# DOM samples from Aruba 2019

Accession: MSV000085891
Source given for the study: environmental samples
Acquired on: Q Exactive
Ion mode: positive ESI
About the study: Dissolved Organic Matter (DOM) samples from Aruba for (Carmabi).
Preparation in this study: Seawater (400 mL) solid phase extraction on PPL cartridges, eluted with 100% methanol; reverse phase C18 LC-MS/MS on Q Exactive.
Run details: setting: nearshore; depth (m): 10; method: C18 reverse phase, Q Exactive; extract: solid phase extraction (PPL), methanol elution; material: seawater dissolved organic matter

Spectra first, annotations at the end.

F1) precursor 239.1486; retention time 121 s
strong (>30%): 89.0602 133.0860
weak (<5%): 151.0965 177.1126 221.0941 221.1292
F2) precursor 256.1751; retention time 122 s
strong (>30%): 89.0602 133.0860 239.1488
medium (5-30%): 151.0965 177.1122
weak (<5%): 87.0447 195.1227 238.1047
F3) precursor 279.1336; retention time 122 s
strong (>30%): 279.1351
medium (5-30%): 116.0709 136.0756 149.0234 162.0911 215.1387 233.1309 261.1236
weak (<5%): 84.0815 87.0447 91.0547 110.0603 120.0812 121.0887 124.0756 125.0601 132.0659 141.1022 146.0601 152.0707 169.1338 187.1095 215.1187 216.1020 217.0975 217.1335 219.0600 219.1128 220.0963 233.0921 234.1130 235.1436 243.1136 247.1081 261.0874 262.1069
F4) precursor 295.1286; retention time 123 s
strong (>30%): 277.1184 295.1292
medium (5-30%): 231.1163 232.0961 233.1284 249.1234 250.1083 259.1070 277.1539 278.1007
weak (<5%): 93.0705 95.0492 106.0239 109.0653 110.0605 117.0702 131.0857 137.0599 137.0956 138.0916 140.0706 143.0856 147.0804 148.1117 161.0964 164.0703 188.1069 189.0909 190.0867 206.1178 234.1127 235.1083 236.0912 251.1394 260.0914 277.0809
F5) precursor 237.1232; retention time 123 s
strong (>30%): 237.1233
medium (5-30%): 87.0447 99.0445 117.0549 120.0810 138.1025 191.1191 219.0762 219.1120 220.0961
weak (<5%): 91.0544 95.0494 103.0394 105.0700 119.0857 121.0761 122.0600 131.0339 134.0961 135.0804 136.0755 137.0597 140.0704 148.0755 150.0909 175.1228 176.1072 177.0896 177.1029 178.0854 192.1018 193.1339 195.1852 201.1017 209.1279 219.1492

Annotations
F1 (239.1486): Ion formula C10H23O6+; adduct and structure open. Likely class: Organooxygen compounds. (p = 1.00).
Assigned peaks: m/z 133.0860 C6H13O3+ (loss of C4H10O3); m/z 89.0602 C4H9O2+ (loss of C6H14O4)
F2 (256.1751): C10H22O6, seen as [M+NH4]+; assigned to pentaethylene glycol, OCCOCCOCCOCCOCCO. Likely class: Organooxygen compounds. (p = 0.91).
Assigned peaks: m/z 239.1488 C10H23O6+ (loss of NH3); m/z 195.1227 C8H19O5+ (*OCCOCCOCCOCCO); m/z 177.1122 C8H17O4+ (*CCOCCOCCOCCO); m/z 151.0965 C6H15O4+ (*OCCOCCOCCO); m/z 133.0860 C6H13O3+ (*CCOCCOCCO); m/z 89.0602 C4H9O2+ (*CCOCCO)
Structure candidates for C10H22O6 [M+NH4]+, most likely first: pentaethylene glycol, OCCOCCOCCOCCOCCO, p=0.91; something else, p=0.09
F3 (279.1336): Ion C14H19N2O4+, likely [M+H]+ of C14H18N2O4; structure open.
Assigned peaks: m/z 279.1351 precursor; m/z 262.1069 C14H16NO4+ (loss of NH3); m/z 261.1236 C14H17N2O3+ (loss of H2O); m/z 247.1081 C13H15N2O3+ (loss of CH4O); m/z 243.1136 C14H15N2O2+ (loss of 2 H2O); m/z 235.1436 C13H19N2O2+ (loss of CO2); m/z 234.1130 C13H16NO3+ (loss of CH3NO); m/z 233.0921 C12H13N2O3+ (loss of C2H6O); m/z 220.0963 C12H14NO3+ (loss of C2H5NO); m/z 219.1128 C12H15N2O2+ (loss of C2H4O2); m/z 217.1335 C13H17N2O+ (loss of CH2O3); m/z 217.0975 C12H13N2O2+ (loss of C2H6O2); m/z 216.1020 C13H14NO2+ (loss of CH5NO2); m/z 215.1187 C13H15N2O+ (loss of CH2O2 + H2O); m/z 162.0911 C10H12NO+ (loss of C4H7NO3); m/z 152.0707 C8H10NO2+ (loss of C6H9NO2); m/z 149.0234 C8H5O3+ (loss of C6H14N2O); m/z 146.0601 C9H8NO+ (loss of C5H11NO3); m/z 141.1022 C7H13N2O+ (loss of C7H6O3); m/z 136.0756 C8H10NO+ (loss of C6H9NO3); m/z 132.0659 C5H10NO3+ (loss of C9H9NO); m/z 125.0601 C7H9O2+ (loss of C7H10N2O2); m/z 124.0756 C7H10NO+ (loss of C7H9NO3); m/z 120.0812 C8H10N+ (loss of C6H9NO4); m/z 116.0709 C5H10NO2+ (loss of C9H9NO2); m/z 110.0603 C6H8NO+ (loss of C8H11NO3); m/z 91.0547 C7H7+ (loss of C7H12N2O4); m/z 87.0447 C4H7O2+ (loss of C10H12N2O2); m/z 84.0815 C5H10N+ (loss of C9H9NO4)
F4 (295.1286): Ion formula C14H19N2O5+; adduct and structure open. (p = 1.00).
Assigned peaks: m/z 295.1292 precursor; m/z 277.1184 C14H17N2O4+ (loss of H2O); m/z 260.0914 C14H14NO4+ (loss of H2O + NH3); m/z 259.1070 C14H15N2O3+ (loss of 2 H2O); m/z 251.1394 C13H19N2O3+ (loss of CO2); m/z 250.1083 C13H16NO4+ (loss of CH3NO); m/z 249.1234 C13H17N2O3+ (loss of CH2O2); m/z 236.0912 C12H14NO4+ (loss of C2H5NO); m/z 235.1083 C12H15N2O3+ (loss of C2H4O2); m/z 234.1127 C13H16NO3+ (loss of CH3NO2); m/z 233.1284 C13H17N2O2+ (loss of CH2O3); m/z 232.0961 C13H14NO3+ (loss of CH5NO2); m/z 206.1178 C12H16NO2+ (loss of C2H3NO3); m/z 190.0867 C11H12NO2+ (loss of C3H7NO3); m/z 189.0909 C12H13O2+ (loss of C2H6N2O3); m/z 188.1069 C12H14NO+ (loss of C2H5NO4); m/z 164.0703 C9H10NO2+ (loss of C5H9NO3); m/z 161.0964 C11H13O+ (loss of C3H6N2O4); m/z 148.1117 C10H14N+ (loss of C4H5NO5); m/z 147.0804 C10H11O+ (loss of C4H8N2O4); m/z 143.0856 C11H11+ (loss of C3H8N2O5); m/z 140.0706 C7H10NO2+ (loss of C7H9NO3); m/z 138.0916 C8H12NO+ (loss of C6H7NO4); m/z 137.0956 C9H13O+ (loss of C5H6N2O4); m/z 137.0599 C8H9O2+ (loss of C6H10N2O3); m/z 131.0857 C10H11+ (loss of C4H8N2O5); m/z 117.0702 C9H9+ (loss of C5H10N2O5); m/z 110.0605 C6H8NO+ (loss of C8H11NO4); m/z 109.0653 C7H9O+ (loss of C7H10N2O4); m/z 95.0492 C6H7O+; m/z 93.0705 C7H9+
F5 (237.1232): Ion formula C12H17N2O3+; adduct and structure open.
Assigned peaks: m/z 237.1233 precursor; m/z 220.0961 C12H14NO3+ (loss of NH3); m/z 219.1120 C12H15N2O2+ (loss of H2O); m/z 209.1279 C11H17N2O2+ (loss of CO); m/z 201.1017 C12H13N2O+ (loss of 2 H2O); m/z 193.1339 C11H17N2O+ (loss of CO2); m/z 192.1018 C11H14NO2+ (loss of CH3NO); m/z 177.1029 C10H13N2O+ (loss of C2H4O2); m/z 176.1072 C11H14NO+ (loss of CH3NO2); m/z 175.1228 C11H15N2+ (loss of CH2O3); m/z 150.0909 C9H12NO+ (loss of C3H5NO2); m/z 148.0755 C9H10NO+ (loss of C3H7NO2); m/z 140.0704 C7H10NO2+ (loss of C5H7NO); m/z 137.0597 C8H9O2+ (loss of C4H8N2O); m/z 136.0755 C8H10NO+ (loss of C4H7NO2); m/z 135.0804 C9H11O+ (loss of C3H6N2O2); m/z 134.0961 C9H12N+ (loss of C3H5NO3); m/z 122.0600 C7H8NO+ (loss of C5H9NO2); m/z 121.0761 C7H9N2+ (loss of C5H8O3); m/z 120.0810 C8H10N+ (loss of C4H7NO3); m/z 119.0857 C9H11+ (loss of C3H6N2O3); m/z 117.0549 C5H9O3+ (loss of C7H8N2); m/z 105.0700 C8H9+ (loss of C4H8N2O3); m/z 103.0394 C4H7O3+ (loss of C8H10N2); m/z 99.0445 C5H7O2+ (loss of C7H10N2O); m/z 95.0494 C6H7O+ (loss of C6H10N2O2); m/z 91.0544 C7H7+ (loss of C5H10N2O3); m/z 87.0447 C4H7O2+ (loss of C8H10N2O)
